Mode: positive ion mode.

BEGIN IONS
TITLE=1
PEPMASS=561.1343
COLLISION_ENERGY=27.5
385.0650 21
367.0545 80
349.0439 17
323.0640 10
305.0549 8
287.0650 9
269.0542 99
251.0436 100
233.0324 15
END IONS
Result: Not annotated.

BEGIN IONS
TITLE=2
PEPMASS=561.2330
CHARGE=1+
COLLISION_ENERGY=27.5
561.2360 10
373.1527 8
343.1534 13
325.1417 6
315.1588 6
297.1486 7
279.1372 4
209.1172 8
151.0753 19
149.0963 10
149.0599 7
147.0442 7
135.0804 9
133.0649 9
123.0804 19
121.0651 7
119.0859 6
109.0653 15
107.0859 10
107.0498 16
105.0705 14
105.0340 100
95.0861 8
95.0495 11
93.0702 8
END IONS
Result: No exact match. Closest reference: 10-DAB (10-Deacetylbaccatin), CC(=O)OC12COC1CC(O)C1(C)C(=O)C(=O)C3C(C)C(O)CC(O)(C(OC(=O)c4ccccc4)C21)C3(C)C ([M+H]+ 545.2381), shifted by +15.9949 (+O). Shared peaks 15, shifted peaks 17. Formula C29H36O11, [M+H]+. The scaffold is a hypothesis.
Annotated peaks: 561.2360: C29H37O11+ (precursor) | 343.1534: C20H23O5+ | 315.1588: C19H23O4+ | 297.1486: C19H21O3+ | 151.0753: C9H11O2+ | 149.0963: C10H13O+ | 149.0599: C9H9O2+ | 135.0804: C9H11O+ | 133.0649: C9H9O+ | 123.0804: C8H11O+ | 121.0651: C8H9O+ | 119.0859: C9H11+ | 109.0653: C7H9O+ | 107.0859: C8H11+ | 107.0498: C7H7O+ | 105.0705: C8H9+ | 105.0340: C7H5O+ | 95.0861: C7H11+ | 95.0495: C6H7O+ | 93.0702: C7H9+

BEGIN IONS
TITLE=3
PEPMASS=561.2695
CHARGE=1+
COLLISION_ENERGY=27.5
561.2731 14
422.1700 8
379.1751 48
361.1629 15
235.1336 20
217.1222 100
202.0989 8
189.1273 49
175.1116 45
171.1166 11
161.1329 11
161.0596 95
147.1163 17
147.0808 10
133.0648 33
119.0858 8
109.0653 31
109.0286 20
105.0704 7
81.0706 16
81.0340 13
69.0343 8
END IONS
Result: The ion is C30H41O10+.
Annotated peaks: 561.2731: C30H41O10+ (precursor) | 379.1751: C20H27O7+ | 235.1336: C14H19O3+ | 217.1222: C14H17O2+ | 189.1273: C13H17O+ | 175.1116: C12H15O+ | 171.1166: C13H15+ | 161.1329: C12H17+ | 161.0596: C10H9O2+ | 147.1163: C11H15+ | 147.0808: C10H11O+ | 133.0648: C9H9O+ | 119.0858: C9H11+ | 109.0653: C7H9O+ | 109.0286: C6H5O2+ | 105.0704: C8H9+ | 81.0706: C6H9+ | 81.0340: C5H5O+ | 69.0343: C4H5O+

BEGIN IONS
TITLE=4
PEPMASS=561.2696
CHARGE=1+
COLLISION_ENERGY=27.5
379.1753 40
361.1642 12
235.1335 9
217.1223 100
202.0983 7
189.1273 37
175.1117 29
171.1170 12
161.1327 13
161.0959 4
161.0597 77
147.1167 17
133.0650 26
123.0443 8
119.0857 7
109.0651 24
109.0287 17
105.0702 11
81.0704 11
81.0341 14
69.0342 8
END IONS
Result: The ion is C30H41O10+.
Annotated peaks: 379.1753: C20H27O7+ | 361.1642: C20H25O6+ | 235.1335: C14H19O3+ | 217.1223: C14H17O2+ | 189.1273: C13H17O+ | 175.1117: C12H15O+ | 171.1170: C13H15+ | 161.1327: C12H17+ | 161.0959: C11H13O+ | 161.0597: C10H9O2+ | 147.1167: C11H15+ | 133.0650: C9H9O+ | 123.0443: C7H7O2+ | 119.0857: C9H11+ | 109.0651: C7H9O+ | 109.0287: C6H5O2+ | 105.0702: C8H9+ | 81.0704: C6H9+ | 81.0341: C5H5O+ | 69.0342: C4H5O+

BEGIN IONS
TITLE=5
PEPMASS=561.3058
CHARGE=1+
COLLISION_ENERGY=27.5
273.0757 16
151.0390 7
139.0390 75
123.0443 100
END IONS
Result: The ion is C31H45O9+.
Annotated peaks: 273.0757: C15H13O5+ | 151.0390: C8H7O3+ | 139.0390: C7H7O3+ | 123.0443: C7H7O2+

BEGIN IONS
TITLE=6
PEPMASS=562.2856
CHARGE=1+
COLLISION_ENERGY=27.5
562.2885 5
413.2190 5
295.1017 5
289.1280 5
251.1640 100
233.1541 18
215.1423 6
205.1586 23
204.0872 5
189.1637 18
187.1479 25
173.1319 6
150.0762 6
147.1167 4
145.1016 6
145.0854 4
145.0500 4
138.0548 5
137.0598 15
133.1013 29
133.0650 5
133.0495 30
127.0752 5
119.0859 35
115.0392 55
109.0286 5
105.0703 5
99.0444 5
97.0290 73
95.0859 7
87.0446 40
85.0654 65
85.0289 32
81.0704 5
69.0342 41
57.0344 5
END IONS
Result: Ion C26H44NO12+, likely [M+NH4]+ of C26H40O12; structure open.
Candidates for C26H40O12 [M+NH4]+, with the chance of each: C=C1CCC(OC2OC(COC3OCC(O)(CO)C3O)C(O)C(O)C2O)C2(C)CCC3C(C)C(=O)OC3C12 (in silico), p=0.10 | CC1=CCCC(COC2OC(COC3OCC(O)(CO)C3O)C(O)C(O)C2O)=CC2OC(=O)C(C)C2CC1, p=0.09 | none of these, p=0.81
Annotated peaks: 562.2885: C26H44NO12+ (precursor) | 295.1017: C11H19O9+ | 289.1280: C13H21O7+ | 251.1640: C15H23O3+ | 233.1541: C15H21O2+ | 215.1423: C15H19O+ | 205.1586: C14H21O+ | 204.0872: C8H14NO5+ | 189.1637: C14H21+ | 187.1479: C14H19+ | 173.1319: C13H17+ | 150.0762: C5H12NO4+ | 147.1167: C11H15+ | 145.1016: C11H13+ | 145.0854: C7H13O3+ | 145.0500: C6H9O4+ | 137.0598: C8H9O2+ | 133.1013: C10H13+ | 133.0650: C9H9O+ | 133.0495: C5H9O4+ | 127.0752: C7H11O2+ | 119.0859: C9H11+ | 115.0392: C5H7O3+ | 109.0286: C6H5O2+ | 105.0703: C8H9+ | 99.0444: C5H7O2+ | 97.0290: C5H5O2+ | 95.0859: C7H11+ | 87.0446: C4H7O2+ | 85.0654: C5H9O+ | 85.0289: C4H5O2+ | 81.0704: C6H9+ | 69.0342: C4H5O+ | 57.0344: C3H5O+

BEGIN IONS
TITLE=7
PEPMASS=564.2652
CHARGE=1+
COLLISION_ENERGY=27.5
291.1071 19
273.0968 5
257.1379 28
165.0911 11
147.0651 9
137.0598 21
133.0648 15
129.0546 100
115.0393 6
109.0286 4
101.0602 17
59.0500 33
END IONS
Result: Ion C25H42NO13+, likely [M+NH4]+ of C25H38O13; structure open.
Annotated peaks: 291.1071: C12H19O8+ | 273.0968: C12H17O7+ | 257.1379: C13H21O5+ | 165.0911: C10H13O2+ | 147.0651: C6H11O4+ | 137.0598: C8H9O2+ | 133.0648: C9H9O+ | 129.0546: C6H9O3+ | 115.0393: C5H7O3+ | 109.0286: C6H5O2+ | 101.0602: C5H9O2+ | 59.0500: C3H7O+

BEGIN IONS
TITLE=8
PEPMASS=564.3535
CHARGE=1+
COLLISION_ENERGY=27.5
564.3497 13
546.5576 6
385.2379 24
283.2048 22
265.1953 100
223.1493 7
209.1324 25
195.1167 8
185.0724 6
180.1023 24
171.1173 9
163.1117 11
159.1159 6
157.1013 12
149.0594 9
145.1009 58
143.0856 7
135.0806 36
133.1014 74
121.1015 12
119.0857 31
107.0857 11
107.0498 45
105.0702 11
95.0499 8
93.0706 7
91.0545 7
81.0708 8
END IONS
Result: The ion is C31H50NO8+. Class: Prenol lipids.
Annotated peaks: 564.3497: C31H50NO8+ (precursor) | 385.2379: C24H33O4+ | 265.1953: C20H25+ | 223.1493: C17H19+ | 209.1324: C16H17+ | 195.1167: C15H15+ | 180.1023: C10H14NO2+ | 171.1173: C13H15+ | 163.1117: C11H15O+ | 157.1013: C12H13+ | 149.0594: C9H9O2+ | 145.1009: C11H13+ | 143.0856: C11H11+ | 135.0806: C9H11O+ | 133.1014: C10H13+ | 121.1015: C9H13+ | 119.0857: C9H11+ | 107.0857: C8H11+ | 107.0498: C7H7O+ | 105.0702: C8H9+ | 95.0499: C6H7O+ | 93.0706: C7H9+ | 91.0545: C7H7+ | 81.0708: C6H9+

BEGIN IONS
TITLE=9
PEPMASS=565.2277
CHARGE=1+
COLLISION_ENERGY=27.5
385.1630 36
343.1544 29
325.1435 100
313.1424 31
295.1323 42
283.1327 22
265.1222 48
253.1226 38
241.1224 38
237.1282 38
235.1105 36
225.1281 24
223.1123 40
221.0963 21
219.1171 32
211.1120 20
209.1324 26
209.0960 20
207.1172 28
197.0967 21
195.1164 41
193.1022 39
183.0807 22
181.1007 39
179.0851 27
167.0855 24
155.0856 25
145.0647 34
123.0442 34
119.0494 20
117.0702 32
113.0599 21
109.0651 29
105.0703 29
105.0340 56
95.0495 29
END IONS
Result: The ion is C28H37O12+.
Annotated peaks: 343.1544: C20H23O5+ | 325.1435: C20H21O4+ | 295.1323: C19H19O3+ | 283.1327: C18H19O3+ | 265.1222: C18H17O2+ | 253.1226: C17H17O2+ | 241.1224: C16H17O2+ | 237.1282: C17H17O+ | 225.1281: C16H17O+ | 223.1123: C16H15O+ | 221.0963: C16H13O+ | 219.1171: C17H15+ | 211.1120: C15H15O+ | 209.1324: C16H17+ | 209.0960: C15H13O+ | 207.1172: C16H15+ | 197.0967: C14H13O+ | 195.1164: C15H15+ | 193.1022: C15H13+ | 183.0807: C13H11O+ | 181.1007: C14H13+ | 179.0851: C14H11+ | 167.0855: C13H11+ | 155.0856: C12H11+ | 145.0647: C10H9O+ | 123.0442: C7H7O2+ | 119.0494: C8H7O+ | 117.0702: C9H9+ | 113.0599: C6H9O2+ | 109.0651: C7H9O+ | 105.0703: C8H9+ | 105.0340: C7H5O+ | 95.0495: C6H7O+

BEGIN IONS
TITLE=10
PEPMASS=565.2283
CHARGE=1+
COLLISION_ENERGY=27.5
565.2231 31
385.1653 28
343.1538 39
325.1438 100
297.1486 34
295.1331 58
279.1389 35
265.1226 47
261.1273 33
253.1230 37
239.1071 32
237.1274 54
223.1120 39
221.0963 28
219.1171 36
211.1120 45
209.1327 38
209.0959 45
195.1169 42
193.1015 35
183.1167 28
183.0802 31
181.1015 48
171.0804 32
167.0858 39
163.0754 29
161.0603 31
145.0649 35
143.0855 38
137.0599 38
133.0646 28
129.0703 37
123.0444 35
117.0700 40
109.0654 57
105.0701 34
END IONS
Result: The ion is C28H37O12+.
Annotated peaks: 565.2231: C28H37O12+ (precursor) | 385.1653: C22H25O6+ | 343.1538: C20H23O5+ | 325.1438: C20H21O4+ | 297.1486: C19H21O3+ | 295.1331: C19H19O3+ | 279.1389: C19H19O2+ | 265.1226: C18H17O2+ | 261.1273: C19H17O+ | 253.1230: C17H17O2+ | 239.1071: C16H15O2+ | 237.1274: C17H17O+ | 223.1120: C16H15O+ | 221.0963: C16H13O+ | 219.1171: C17H15+ | 211.1120: C15H15O+ | 209.1327: C16H17+ | 209.0959: C15H13O+ | 195.1169: C15H15+ | 193.1015: C15H13+ | 183.1167: C14H15+ | 183.0802: C13H11O+ | 181.1015: C14H13+ | 171.0804: C12H11O+ | 167.0858: C13H11+ | 163.0754: C10H11O2+ | 161.0603: C10H9O2+ | 145.0649: C10H9O+ | 143.0855: C11H11+ | 137.0599: C8H9O2+ | 133.0646: C9H9O+ | 129.0703: C10H9+ | 123.0444: C7H7O2+ | 117.0700: C9H9+ | 109.0654: C7H9O+ | 105.0701: C8H9+

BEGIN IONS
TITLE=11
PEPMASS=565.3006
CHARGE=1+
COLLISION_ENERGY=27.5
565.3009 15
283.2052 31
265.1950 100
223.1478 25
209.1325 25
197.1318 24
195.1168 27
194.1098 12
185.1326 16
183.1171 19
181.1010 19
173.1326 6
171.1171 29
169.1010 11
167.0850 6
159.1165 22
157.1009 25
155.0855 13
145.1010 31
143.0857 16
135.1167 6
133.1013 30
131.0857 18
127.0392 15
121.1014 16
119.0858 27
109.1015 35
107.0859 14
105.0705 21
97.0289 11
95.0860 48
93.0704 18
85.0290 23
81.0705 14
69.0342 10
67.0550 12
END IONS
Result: The ion is C30H45O10+.
Annotated peaks: 565.3009: C30H45O10+ (precursor) | 283.2052: C20H27O+ | 265.1950: C20H25+ | 223.1478: C17H19+ | 209.1325: C16H17+ | 197.1318: C15H17+ | 195.1168: C15H15+ | 194.1098: C15H14+• | 185.1326: C14H17+ | 183.1171: C14H15+ | 181.1010: C14H13+ | 173.1326: C13H17+ | 171.1171: C13H15+ | 169.1010: C13H13+ | 167.0850: C13H11+ | 159.1165: C12H15+ | 157.1009: C12H13+ | 155.0855: C12H11+ | 145.1010: C11H13+ | 143.0857: C11H11+ | 135.1167: C10H15+ | 133.1013: C10H13+ | 131.0857: C10H11+ | 127.0392: C6H7O3+ | 121.1014: C9H13+ | 119.0858: C9H11+ | 109.1015: C8H13+ | 107.0859: C8H11+ | 105.0705: C8H9+ | 97.0289: C5H5O2+ | 95.0860: C7H11+ | 93.0704: C7H9+ | 85.0290: C4H5O2+ | 81.0705: C6H9+ | 69.0342: C4H5O+ | 67.0550: C5H7+

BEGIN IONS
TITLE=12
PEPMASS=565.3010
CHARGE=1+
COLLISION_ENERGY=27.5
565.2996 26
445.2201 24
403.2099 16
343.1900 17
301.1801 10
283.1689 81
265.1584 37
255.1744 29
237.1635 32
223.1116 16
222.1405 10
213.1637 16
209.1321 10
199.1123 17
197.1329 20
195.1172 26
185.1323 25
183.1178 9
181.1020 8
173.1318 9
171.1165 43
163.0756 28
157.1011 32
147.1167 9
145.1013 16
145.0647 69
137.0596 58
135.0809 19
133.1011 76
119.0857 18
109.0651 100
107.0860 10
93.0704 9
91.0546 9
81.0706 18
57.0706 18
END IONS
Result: Ion C30H45O10+, likely [M+H]+ of C30H44O10; structure open.
Annotated peaks: 565.2996: C30H45O10+ (precursor) | 343.1900: C21H27O4+ | 301.1801: C19H25O3+ | 283.1689: C19H23O2+ | 265.1584: C19H21O+ | 255.1744: C18H23O+ | 237.1635: C18H21+ | 223.1116: C16H15O+ | 222.1405: C17H18+• | 213.1637: C16H21+ | 209.1321: C16H17+ | 199.1123: C14H15O+ | 197.1329: C15H17+ | 195.1172: C15H15+ | 185.1323: C14H17+ | 183.1178: C14H15+ | 181.1020: C14H13+ | 173.1318: C13H17+ | 171.1165: C13H15+ | 163.0756: C10H11O2+ | 157.1011: C12H13+ | 147.1167: C11H15+ | 145.1013: C11H13+ | 145.0647: C10H9O+ | 137.0596: C8H9O2+ | 135.0809: C9H11O+ | 133.1011: C10H13+ | 119.0857: C9H11+ | 109.0651: C7H9O+ | 107.0860: C8H11+ | 93.0704: C7H9+ | 91.0546: C7H7+ | 81.0706: C6H9+ | 57.0706: C4H9+

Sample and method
Source given for the study: Taxus wallichiana var. chinensis
Acquired on: Q Exactive
Dataset: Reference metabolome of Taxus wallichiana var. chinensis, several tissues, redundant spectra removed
